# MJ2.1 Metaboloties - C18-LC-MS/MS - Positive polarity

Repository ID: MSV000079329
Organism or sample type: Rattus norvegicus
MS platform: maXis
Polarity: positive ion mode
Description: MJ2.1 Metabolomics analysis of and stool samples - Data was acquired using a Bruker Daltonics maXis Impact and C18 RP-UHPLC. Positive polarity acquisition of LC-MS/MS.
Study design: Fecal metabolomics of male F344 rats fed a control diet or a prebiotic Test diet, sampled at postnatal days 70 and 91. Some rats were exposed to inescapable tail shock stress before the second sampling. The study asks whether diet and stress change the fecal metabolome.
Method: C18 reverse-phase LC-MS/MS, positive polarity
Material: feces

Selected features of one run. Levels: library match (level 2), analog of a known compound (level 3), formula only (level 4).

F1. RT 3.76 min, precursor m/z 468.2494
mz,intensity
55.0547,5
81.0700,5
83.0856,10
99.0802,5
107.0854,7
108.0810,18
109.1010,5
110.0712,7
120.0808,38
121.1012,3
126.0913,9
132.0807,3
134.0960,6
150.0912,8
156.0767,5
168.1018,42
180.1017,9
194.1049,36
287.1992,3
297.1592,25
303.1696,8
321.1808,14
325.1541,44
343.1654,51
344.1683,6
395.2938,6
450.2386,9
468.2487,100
Best ion formula, uncertain: C26H34N3O5+. Confidence 0.77.
Peak formulas, by exact mass: 55.0547 C4H7+; 81.0700 C6H9+; 83.0856 C6H11+; 99.0802 C6H11O+; 107.0854 C8H11+; 108.0810 C7H10N+; 109.1010 C8H13+; 110.0712 C5H8N3+; 120.0808 C8H10N+; 121.1012 C9H13+; 126.0913 C7H12NO+; 132.0807 C9H10N+; 134.0960 C9H12N+; 150.0912 C9H12NO+; 156.0767 C6H10N3O2+; 168.1018 C9H14NO2+; 180.1017 C10H14NO2+; 194.1049 C10H14N2O2+•; 297.1592 C18H21N2O2+ (loss of C8H13NO3); 303.1696 C17H23N2O3+ (loss of C9H11NO2); 321.1808 C17H25N2O4+ (loss of C9H9NO); 325.1541 C19H21N2O3+ (loss of C7H13NO2); 343.1654 C19H23N2O4+ (loss of C7H11NO); 450.2386 C26H32N3O4+ (loss of H2O); 468.2487 C26H34N3O5+ precursor

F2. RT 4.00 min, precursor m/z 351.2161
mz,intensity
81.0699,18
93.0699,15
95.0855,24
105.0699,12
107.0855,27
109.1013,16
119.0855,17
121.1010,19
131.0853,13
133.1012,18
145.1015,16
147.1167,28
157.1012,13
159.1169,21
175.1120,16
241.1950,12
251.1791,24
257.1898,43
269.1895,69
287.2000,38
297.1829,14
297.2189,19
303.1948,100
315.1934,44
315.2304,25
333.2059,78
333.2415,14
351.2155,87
The ion is C20H31O5+. Confidence 1.00.
Peak formulas, by exact mass: 81.0699 C6H9+; 93.0699 C7H9+; 95.0855 C7H11+; 105.0699 C8H9+; 107.0855 C8H11+; 109.1013 C8H13+; 119.0855 C9H11+; 121.1010 C9H13+; 131.0853 C10H11+; 133.1012 C10H13+; 145.1015 C11H13+; 147.1167 C11H15+; 157.1012 C12H13+ (loss of C8H18O5); 159.1169 C12H15+ (loss of C8H16O5); 175.1120 C12H15O+ (loss of C8H16O4); 241.1950 C18H25+ (loss of C2H6O5); 251.1791 C19H23+ (loss of CH8O5); 257.1898 C18H25O+ (loss of C2H6O4); 269.1895 C19H25O+ (loss of CH6O4); 287.2000 C19H27O2+ (loss of CH2O2 + H2O); 303.1948 C19H27O3+ (loss of CH4O2); 333.2059 C20H29O4+ (loss of H2O); 351.2155 C20H31O5+ precursor

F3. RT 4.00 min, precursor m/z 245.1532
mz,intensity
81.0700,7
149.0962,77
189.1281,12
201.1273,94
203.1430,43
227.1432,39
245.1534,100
The ion is C16H21O2+. Confidence 1.00.
Peak formulas, by exact mass: 81.0700 C6H9+ (loss of C10H12O2); 149.0962 C10H13O+ (loss of C6H8O); 189.1281 C13H17O+ (loss of C3H4O); 201.1273 C14H17O+ (loss of C2H4O); 203.1430 C14H19O+ (loss of C2H2O); 227.1432 C16H19O+ (loss of H2O); 245.1534 C16H21O2+ precursor

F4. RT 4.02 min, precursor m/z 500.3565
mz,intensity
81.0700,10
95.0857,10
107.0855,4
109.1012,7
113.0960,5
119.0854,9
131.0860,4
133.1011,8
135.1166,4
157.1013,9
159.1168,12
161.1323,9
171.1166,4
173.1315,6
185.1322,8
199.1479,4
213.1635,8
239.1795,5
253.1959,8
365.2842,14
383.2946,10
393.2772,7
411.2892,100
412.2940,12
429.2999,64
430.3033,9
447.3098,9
C27H50NO7+; most likely C27H46O7 as [M+NH4]+. No structure assigned. Confidence 0.96.
Peak formulas, by exact mass: 81.0700 C6H9+; 95.0857 C7H11+; 107.0855 C8H11+; 109.1012 C8H13+; 113.0960 C7H13O+; 119.0854 C9H11+; 131.0860 C10H11+; 133.1011 C10H13+; 135.1166 C10H15+; 157.1013 C12H13+; 159.1168 C12H15+; 161.1323 C12H17+; 171.1166 C13H15+; 173.1315 C13H17+; 185.1322 C14H17+; 199.1479 C15H19+; 213.1635 C16H21+; 239.1795 C18H23+; 253.1959 C19H25+; 365.2842 C26H37O+ (loss of CH13NO6); 383.2946 C26H39O2+ (loss of CH11NO5); 411.2892 C27H39O3+ (loss of H11NO4); 429.2999 C27H41O4+ (loss of H9NO3); 447.3098 C27H43O5+ (loss of 2 H2O + NH3)

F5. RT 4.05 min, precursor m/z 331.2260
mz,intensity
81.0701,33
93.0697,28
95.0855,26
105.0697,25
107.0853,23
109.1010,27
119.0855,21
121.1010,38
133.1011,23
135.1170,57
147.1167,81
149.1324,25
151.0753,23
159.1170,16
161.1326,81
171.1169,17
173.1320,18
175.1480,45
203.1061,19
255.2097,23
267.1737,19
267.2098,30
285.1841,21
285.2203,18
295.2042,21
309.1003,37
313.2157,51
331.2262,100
The ion is C21H31O3+. Confidence 0.99.
Peak formulas, by exact mass: 81.0701 C6H9+; 93.0697 C7H9+; 95.0855 C7H11+; 105.0697 C8H9+; 107.0853 C8H11+; 109.1010 C8H13+; 119.0855 C9H11+; 121.1010 C9H13+; 133.1011 C10H13+ (loss of C11H18O3); 135.1170 C10H15+ (loss of C11H16O3); 147.1167 C11H15+ (loss of C10H16O3); 149.1324 C11H17+ (loss of C10H14O3); 151.0753 C9H11O2+ (loss of C12H20O); 159.1170 C12H15+ (loss of C9H16O3); 161.1326 C12H17+ (loss of C9H14O3); 171.1169 C13H15+ (loss of C8H16O3); 173.1320 C13H17+ (loss of C8H14O3); 175.1480 C13H19+ (loss of C8H12O3); 203.1061 C13H15O2+ (loss of C8H16O); 255.2097 C19H27+ (loss of C2H4O3); 267.1737 C19H23O+ (loss of C2H8O2); 267.2098 C20H27+ (loss of CH2O2 + H2O); 285.1841 C19H25O2+ (loss of C2H6O); 285.2203 C20H29O+ (loss of CH2O2); 313.2157 C21H29O2+ (loss of H2O); 331.2262 C21H31O3+ precursor

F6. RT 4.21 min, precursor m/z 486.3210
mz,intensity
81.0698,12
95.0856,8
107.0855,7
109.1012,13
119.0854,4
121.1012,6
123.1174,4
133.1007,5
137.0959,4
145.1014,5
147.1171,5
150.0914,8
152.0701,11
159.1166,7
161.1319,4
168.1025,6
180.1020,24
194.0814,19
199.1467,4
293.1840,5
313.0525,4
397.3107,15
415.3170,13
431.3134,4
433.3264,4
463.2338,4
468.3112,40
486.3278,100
No annotation.

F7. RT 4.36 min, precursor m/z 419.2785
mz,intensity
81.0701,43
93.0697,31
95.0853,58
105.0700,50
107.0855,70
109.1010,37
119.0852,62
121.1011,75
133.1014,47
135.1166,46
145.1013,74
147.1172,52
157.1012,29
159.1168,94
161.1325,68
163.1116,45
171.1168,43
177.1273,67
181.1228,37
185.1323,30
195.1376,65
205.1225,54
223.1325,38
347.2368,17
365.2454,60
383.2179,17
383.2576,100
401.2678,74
Level 3: related to the [M+H-2H2O]+ ion of Muricholic acid, CC(CCC(=O)O)C1CCC2C3C(O)C(O)C4CC(O)CCC4(C)C3CCC12C, with +CH2O2 (+46.0055 Da). That gives C25H39O5+. The scaffold is a hypothesis.
Peak formulas, by exact mass: 81.0701 C6H9+; 93.0697 C7H9+; 95.0853 C7H11+; 105.0700 C8H9+; 107.0855 C8H11+; 109.1010 C8H13+; 119.0852 C9H11+; 121.1011 C9H13+; 133.1014 C10H13+; 135.1166 C10H15+; 145.1013 C11H13+; 147.1172 C11H15+; 157.1012 C12H13+; 159.1168 C12H15+; 161.1325 C12H17+; 163.1116 C11H15O+; 177.1273 C12H17O+; 181.1228 C11H17O2+; 185.1323 C14H17+; 195.1376 C12H19O2+; 205.1225 C13H17O2+; 223.1325 C13H19O3+ (loss of C12H20O2); 383.2576 C25H35O3+ (loss of 2 H2O); 401.2678 C25H37O4+ (loss of H2O)

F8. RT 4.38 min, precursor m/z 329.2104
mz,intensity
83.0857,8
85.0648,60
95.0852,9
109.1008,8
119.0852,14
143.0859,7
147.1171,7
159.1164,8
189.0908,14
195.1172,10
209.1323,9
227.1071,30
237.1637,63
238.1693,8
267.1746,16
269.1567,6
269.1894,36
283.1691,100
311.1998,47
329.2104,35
The ion is C21H29O3+. Confidence 0.99.
Peak formulas, by exact mass: 83.0857 C6H11+; 85.0648 C5H9O+; 95.0852 C7H11+; 109.1008 C8H13+; 119.0852 C9H11+; 143.0859 C11H11+ (loss of C10H18O3); 147.1171 C11H15+ (loss of C10H14O3); 159.1164 C12H15+ (loss of C9H14O3); 189.0908 C12H13O2+ (loss of C9H16O); 195.1172 C15H15+ (loss of C6H14O3); 209.1323 C16H17+ (loss of C5H12O3); 227.1071 C15H15O2+ (loss of C6H14O); 237.1637 C18H21+ (loss of C3H8O3); 267.1746 C19H23O+ (loss of C2H6O2); 269.1894 C19H25O+ (loss of C2H4O2); 283.1691 C19H23O2+ (loss of C2H6O); 311.1998 C21H27O2+ (loss of H2O); 329.2104 C21H29O3+ precursor

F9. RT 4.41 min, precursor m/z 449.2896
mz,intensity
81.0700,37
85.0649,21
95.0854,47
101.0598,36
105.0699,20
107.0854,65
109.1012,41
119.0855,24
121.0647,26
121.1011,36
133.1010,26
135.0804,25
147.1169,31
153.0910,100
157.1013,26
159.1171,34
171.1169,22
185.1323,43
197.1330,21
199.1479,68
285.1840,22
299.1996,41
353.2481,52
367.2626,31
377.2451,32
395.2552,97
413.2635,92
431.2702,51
The ion is C26H41O6+. Confidence 1.00.
Peak formulas, by exact mass: 81.0700 C6H9+; 85.0649 C5H9O+; 95.0854 C7H11+; 101.0598 C5H9O2+; 105.0699 C8H9+; 107.0854 C8H11+; 109.1012 C8H13+; 119.0855 C9H11+; 121.0647 C8H9O+; 121.1011 C9H13+; 133.1010 C10H13+; 135.0804 C9H11O+; 147.1169 C11H15+; 153.0910 C9H13O2+; 157.1013 C12H13+; 159.1171 C12H15+; 171.1169 C13H15+; 185.1323 C14H17+; 197.1330 C15H17+; 199.1479 C15H19+; 285.1840 C19H25O2+ (loss of C7H16O4); 299.1996 C20H27O2+ (loss of C6H14O4); 353.2481 C24H33O2+ (loss of C2H8O4); 367.2626 C25H35O2+ (loss of CH6O4)

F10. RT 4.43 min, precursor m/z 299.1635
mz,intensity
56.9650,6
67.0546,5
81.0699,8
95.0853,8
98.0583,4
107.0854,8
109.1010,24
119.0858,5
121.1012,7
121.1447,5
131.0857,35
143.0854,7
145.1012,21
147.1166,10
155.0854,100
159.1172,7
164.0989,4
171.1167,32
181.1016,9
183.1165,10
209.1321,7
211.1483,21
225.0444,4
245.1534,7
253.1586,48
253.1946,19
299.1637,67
The ion is C19H23O3+. Confidence 1.00.
Peak formulas, by exact mass: 67.0546 C5H7+; 81.0699 C6H9+; 95.0853 C7H11+; 107.0854 C8H11+ (loss of C11H12O3); 109.1010 C8H13+ (loss of C11H10O3); 119.0858 C9H11+ (loss of C10H12O3); 121.1012 C9H13+ (loss of C10H10O3); 131.0857 C10H11+ (loss of C9H12O3); 143.0854 C11H11+ (loss of C8H12O3); 145.1012 C11H13+ (loss of C8H10O3); 147.1166 C11H15+ (loss of C8H8O3); 155.0854 C12H11+ (loss of C7H12O3); 159.1172 C12H15+ (loss of C7H8O3); 171.1167 C13H15+ (loss of C6H8O3); 181.1016 C14H13+ (loss of C5H10O3); 183.1165 C14H15+ (loss of C5H8O3); 209.1321 C16H17+ (loss of C3H6O3); 211.1483 C16H19+ (loss of C3H4O3); 245.1534 C16H21O2+ (loss of C3H2O); 253.1586 C18H21O+ (loss of CH2O2); 299.1637 C19H23O3+ precursor

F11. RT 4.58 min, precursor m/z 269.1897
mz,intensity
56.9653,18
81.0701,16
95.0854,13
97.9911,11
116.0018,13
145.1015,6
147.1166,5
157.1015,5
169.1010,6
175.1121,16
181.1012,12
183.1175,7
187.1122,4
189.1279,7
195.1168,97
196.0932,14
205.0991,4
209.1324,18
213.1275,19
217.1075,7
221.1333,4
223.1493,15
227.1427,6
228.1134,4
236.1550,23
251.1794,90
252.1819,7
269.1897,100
The ion is C19H25O+. Confidence 1.00.
Peak formulas, by exact mass: 81.0701 C6H9+ (loss of C13H16O); 95.0854 C7H11+ (loss of C12H14O); 145.1015 C11H13+ (loss of C8H12O); 147.1166 C11H15+ (loss of C8H10O); 157.1015 C12H13+ (loss of C7H12O); 169.1010 C13H13+ (loss of C6H12O); 175.1121 C12H15O+ (loss of C7H10); 181.1012 C14H13+ (loss of C5H12O); 183.1175 C14H15+ (loss of C5H10O); 187.1122 C13H15O+ (loss of C6H10); 189.1279 C13H17O+ (loss of C6H8); 195.1168 C15H15+ (loss of C4H10O); 209.1324 C16H17+ (loss of C3H8O); 213.1275 C15H17O+ (loss of C4H8); 221.1333 C17H17+ (loss of C2H8O); 227.1427 C16H19O+ (loss of C3H6); 236.1550 C18H20+•; 251.1794 C19H23+ (loss of H2O); 269.1897 C19H25O+ precursor

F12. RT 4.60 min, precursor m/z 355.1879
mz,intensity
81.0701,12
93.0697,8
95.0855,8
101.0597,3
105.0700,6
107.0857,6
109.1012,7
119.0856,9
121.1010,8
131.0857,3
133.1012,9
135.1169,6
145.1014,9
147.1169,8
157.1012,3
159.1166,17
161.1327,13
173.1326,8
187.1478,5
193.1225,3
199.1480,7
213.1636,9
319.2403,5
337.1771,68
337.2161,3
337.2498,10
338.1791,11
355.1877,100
C20H28NaO4+; most likely C20H28O4 as [M+Na]+. No structure assigned. Confidence 0.94.
Peak formulas, by exact mass: 81.0701 C6H9+; 93.0697 C7H9+; 95.0855 C7H11+; 101.0597 C5H9O2+; 105.0700 C8H9+; 107.0857 C8H11+; 109.1012 C8H13+; 119.0856 C9H11+; 121.1010 C9H13+; 131.0857 C10H11+; 133.1012 C10H13+; 135.1169 C10H15+; 145.1014 C11H13+; 147.1169 C11H15+; 157.1012 C12H13+ (loss of C8H15NaO4); 159.1166 C12H15+ (loss of C8H13NaO4); 161.1327 C12H17+ (loss of C8H11NaO4); 173.1326 C13H17+ (loss of C7H11NaO4); 187.1478 C14H19+ (loss of C6H9NaO4); 193.1225 C12H17O2+ (loss of C8H11NaO2); 199.1480 C15H19+ (loss of C5H9NaO4); 213.1636 C16H21+ (loss of C4H7NaO4); 337.1771 C20H26NaO3+ (loss of H2O); 355.1877 C20H28NaO4+ precursor

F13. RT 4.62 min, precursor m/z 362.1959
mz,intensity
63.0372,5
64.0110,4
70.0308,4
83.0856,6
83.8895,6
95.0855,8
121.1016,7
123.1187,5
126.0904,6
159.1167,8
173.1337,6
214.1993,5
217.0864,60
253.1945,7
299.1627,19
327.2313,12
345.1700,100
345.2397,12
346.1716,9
C20H28NO5+; most likely C20H24O5 as [M+NH4]+. No structure assigned. Confidence 0.97.
Peak formulas, by exact mass: 83.0856 C6H11+; 95.0855 C7H11+; 121.1016 C9H13+; 159.1167 C12H15+; 217.0864 C13H13O3+ (loss of C7H15NO2); 253.1945 C19H25+ (loss of CH3NO5); 345.1700 C20H25O5+ (loss of NH3)

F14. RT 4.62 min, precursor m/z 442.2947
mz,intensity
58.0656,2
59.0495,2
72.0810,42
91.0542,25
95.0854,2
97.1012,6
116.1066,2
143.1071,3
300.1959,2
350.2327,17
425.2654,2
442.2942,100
Best ion formula, uncertain: C27H40NO4+. Confidence 0.74.
Chance of each structure for C27H40NO4 [M]+: CC(C)(CC(C)(C)c1ccc(OCCOCC[N+](C)(C)Cc2ccccc2)cc1)C(=O)O (in silico) 0.12; not listed 0.88
Peak formulas, by exact mass: 58.0656 C3H8N+; 59.0495 C3H7O+; 72.0810 C4H10N+; 91.0542 C7H7+; 95.0854 C7H11+; 97.1012 C7H13+; 116.1066 C6H14NO+; 143.1071 C8H15O2+; 300.1959 C19H26NO2+ (loss of C8H14O2); 350.2327 C20H32NO4+ (loss of C7H8); 442.2942 C27H40NO4+ precursor

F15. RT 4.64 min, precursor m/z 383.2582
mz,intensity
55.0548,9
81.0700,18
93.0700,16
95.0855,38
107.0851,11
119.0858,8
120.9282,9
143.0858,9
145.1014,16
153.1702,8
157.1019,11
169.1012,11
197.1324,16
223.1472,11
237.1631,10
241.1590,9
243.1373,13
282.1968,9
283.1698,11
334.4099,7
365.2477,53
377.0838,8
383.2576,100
The ion is C25H35O3+. Confidence 0.99.
Peak formulas, by exact mass: 55.0548 C4H7+; 81.0700 C6H9+; 93.0700 C7H9+; 95.0855 C7H11+; 107.0851 C8H11+; 119.0858 C9H11+; 143.0858 C11H11+; 145.1014 C11H13+; 157.1019 C12H13+; 169.1012 C13H13+; 197.1324 C15H17+ (loss of C10H18O3); 223.1472 C17H19+ (loss of C8H16O3); 237.1631 C18H21+ (loss of C7H14O3); 241.1590 C17H21O+ (loss of C8H14O2); 243.1373 C16H19O2+ (loss of C9H16O); 282.1968 C20H26O+•; 283.1698 C19H23O2+ (loss of C6H12O); 365.2477 C25H33O2+ (loss of H2O); 383.2576 C25H35O3+ precursor

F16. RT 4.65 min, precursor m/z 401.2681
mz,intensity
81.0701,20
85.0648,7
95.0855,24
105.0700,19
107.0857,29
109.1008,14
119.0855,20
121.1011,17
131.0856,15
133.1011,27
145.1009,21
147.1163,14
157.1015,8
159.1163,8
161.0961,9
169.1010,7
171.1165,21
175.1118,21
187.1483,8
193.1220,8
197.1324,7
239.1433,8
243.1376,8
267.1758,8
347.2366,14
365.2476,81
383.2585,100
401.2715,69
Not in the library, but it fragments like Digitoxigenin (CC12CCC(O)CC1CCC1C2CCC2(C)C(C3=CC(=O)OC3)CCC12O) offset by +26.0157 = +C2H2. Ion C25H37O4+, neutral C25H36O4. The scaffold is a hypothesis.
Peak formulas, by exact mass: 81.0701 C6H9+; 95.0855 C7H11+; 105.0700 C8H9+; 107.0857 C8H11+; 109.1008 C8H13+; 119.0855 C9H11+; 121.1011 C9H13+; 131.0856 C10H11+; 133.1011 C10H13+; 145.1009 C11H13+; 147.1163 C11H15+; 157.1015 C12H13+; 159.1163 C12H15+; 169.1010 C13H13+; 171.1165 C13H15+; 187.1483 C14H19+; 197.1324 C15H17+; 243.1376 C16H19O2+ (loss of C9H18O2); 347.2366 C25H31O+ (loss of 3 H2O); 365.2476 C25H33O2+ (loss of 2 H2O); 383.2585 C25H35O3+ (loss of H2O); 401.2715 C25H37O4+ precursor

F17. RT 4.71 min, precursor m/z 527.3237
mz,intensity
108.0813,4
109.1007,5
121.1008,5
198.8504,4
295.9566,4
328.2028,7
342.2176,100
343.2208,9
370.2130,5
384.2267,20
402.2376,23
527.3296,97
No annotation.

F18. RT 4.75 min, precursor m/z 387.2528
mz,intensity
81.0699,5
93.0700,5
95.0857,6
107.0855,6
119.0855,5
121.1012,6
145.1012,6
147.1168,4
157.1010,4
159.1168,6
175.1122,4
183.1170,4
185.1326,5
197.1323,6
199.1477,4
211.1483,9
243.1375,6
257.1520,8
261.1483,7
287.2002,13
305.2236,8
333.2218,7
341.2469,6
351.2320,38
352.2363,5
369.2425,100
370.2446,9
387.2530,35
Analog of Digitoxigenin (CC12CCC(O)CC1CCC1C2CCC2(C)C(C3=CC(=O)OC3)CCC12O); mass difference +12.0000, +C. Formula C24H34O4, [M+H]+. The link is tentative.
Peak formulas, by exact mass: 81.0699 C6H9+; 93.0700 C7H9+; 95.0857 C7H11+; 107.0855 C8H11+; 119.0855 C9H11+; 121.1012 C9H13+; 145.1012 C11H13+; 147.1168 C11H15+; 157.1010 C12H13+; 159.1168 C12H15+; 183.1170 C14H15+; 185.1326 C14H17+; 197.1323 C15H17+ (loss of C9H18O4); 199.1477 C15H19+ (loss of C9H16O4); 211.1483 C16H19+ (loss of C8H16O4); 243.1375 C16H19O2+ (loss of C8H16O2); 333.2218 C24H29O+ (loss of 3 H2O); 351.2320 C24H31O2+ (loss of 2 H2O); 369.2425 C24H33O3+ (loss of H2O); 387.2530 C24H35O4+ precursor

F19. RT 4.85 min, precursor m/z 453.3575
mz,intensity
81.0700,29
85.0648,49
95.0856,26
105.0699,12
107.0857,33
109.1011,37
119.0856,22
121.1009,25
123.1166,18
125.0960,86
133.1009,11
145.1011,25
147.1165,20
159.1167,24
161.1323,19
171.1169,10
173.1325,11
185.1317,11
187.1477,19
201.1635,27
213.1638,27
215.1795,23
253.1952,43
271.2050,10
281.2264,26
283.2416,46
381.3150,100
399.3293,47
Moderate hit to 5beta-Bufol, CC(CCCC(C)(O)CO)C1CCC2C3C(O)CC4CC(O)CCC4(C)C3CC(O)C12C; C27H48O5 as [M+H]+. The formula is firmer than the structure. Could also be CC(CO)C(O)CCC(C)C1CCC2C3C(O)CC4CC(O)CCC4(C)C3CC(O)C12C.
Peak formulas, by exact mass: 95.0856 C7H11+; 105.0699 C8H9+; 107.0857 C8H11+; 109.1011 C8H13+; 119.0856 C9H11+; 121.1009 C9H13+; 133.1009 C10H13+; 145.1011 C11H13+; 147.1165 C11H15+; 159.1167 C12H15+; 161.1323 C12H17+; 171.1169 C13H15+; 173.1325 C13H17+; 185.1317 C14H17+; 187.1477 C14H19+; 201.1635 C15H21+; 213.1638 C16H21+; 215.1795 C16H23+; 381.3150 C27H41O+ (loss of H8O4)

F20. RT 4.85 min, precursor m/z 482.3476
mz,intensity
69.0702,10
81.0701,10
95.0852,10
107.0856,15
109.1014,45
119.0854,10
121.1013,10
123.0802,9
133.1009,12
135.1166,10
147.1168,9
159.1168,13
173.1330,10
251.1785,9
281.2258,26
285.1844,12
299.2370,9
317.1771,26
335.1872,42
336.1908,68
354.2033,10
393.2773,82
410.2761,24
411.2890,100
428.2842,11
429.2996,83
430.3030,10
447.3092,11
C27H48NO6+; most likely C27H44O6 as [M+NH4]+. No structure assigned. Confidence 0.97.
Chance of each structure for C27H44O6 [M+NH4]+: CC(CC=CC(CO)C(=O)O)C1CCC2C3C(O)CC4CC(O)CCC4(C)C3CC(O)C12C 0.11; not listed 0.89
Peak formulas, by exact mass: 69.0702 C5H9+; 81.0701 C6H9+; 95.0852 C7H11+; 107.0856 C8H11+; 109.1014 C8H13+; 119.0854 C9H11+; 121.1013 C9H13+; 123.0802 C8H11O+; 133.1009 C10H13+; 135.1166 C10H15+; 147.1168 C11H15+; 159.1168 C12H15+; 173.1330 C13H17+; 251.1785 C19H23+; 393.2773 C27H37O2+ (loss of H11NO4); 411.2890 C27H39O3+ (loss of H9NO3); 429.2996 C27H41O4+ (loss of 2 H2O + NH3); 447.3092 C27H43O5+ (loss of H2O + NH3)

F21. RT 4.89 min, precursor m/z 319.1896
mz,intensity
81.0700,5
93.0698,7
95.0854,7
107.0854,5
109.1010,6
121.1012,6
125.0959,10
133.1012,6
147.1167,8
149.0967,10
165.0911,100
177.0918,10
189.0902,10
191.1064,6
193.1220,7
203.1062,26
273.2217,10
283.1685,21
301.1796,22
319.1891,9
The ion is C19H27O4+. Confidence 1.00.
Peak formulas, by exact mass: 81.0700 C6H9+; 93.0698 C7H9+; 95.0854 C7H11+; 107.0854 C8H11+; 109.1010 C8H13+; 121.1012 C9H13+ (loss of C10H14O4); 125.0959 C8H13O+ (loss of C11H14O3); 133.1012 C10H13+ (loss of C9H14O4); 147.1167 C11H15+ (loss of C8H12O4); 149.0967 C10H13O+ (loss of C9H14O3); 165.0911 C10H13O2+ (loss of C9H14O2); 177.0918 C11H13O2+ (loss of C8H14O2); 189.0902 C12H13O2+ (loss of C7H14O2); 191.1064 C12H15O2+ (loss of C7H12O2); 193.1220 C12H17O2+ (loss of C7H10O2); 203.1062 C13H15O2+ (loss of C6H12O2); 283.1685 C19H23O2+ (loss of 2 H2O); 301.1796 C19H25O3+ (loss of H2O); 319.1891 C19H27O4+ precursor

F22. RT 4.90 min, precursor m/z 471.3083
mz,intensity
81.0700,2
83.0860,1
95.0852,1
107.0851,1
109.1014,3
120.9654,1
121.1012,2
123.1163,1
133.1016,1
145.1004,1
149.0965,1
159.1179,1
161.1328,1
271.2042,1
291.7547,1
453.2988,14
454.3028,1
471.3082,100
The ion is C27H44NaO5+. This ion alone may not settle the call. Confidence 0.90.
Peak formulas, by exact mass: 81.0700 C6H9+; 83.0860 C6H11+; 95.0852 C7H11+; 107.0851 C8H11+; 109.1014 C8H13+; 121.1012 C9H13+; 123.1163 C9H15+; 133.1016 C10H13+; 145.1004 C11H13+; 149.0965 C10H13O+; 161.1328 C12H17+; 271.2042 C17H28NaO+; 453.2988 C27H42NaO4+ (loss of H2O); 471.3082 C27H44NaO5+ precursor
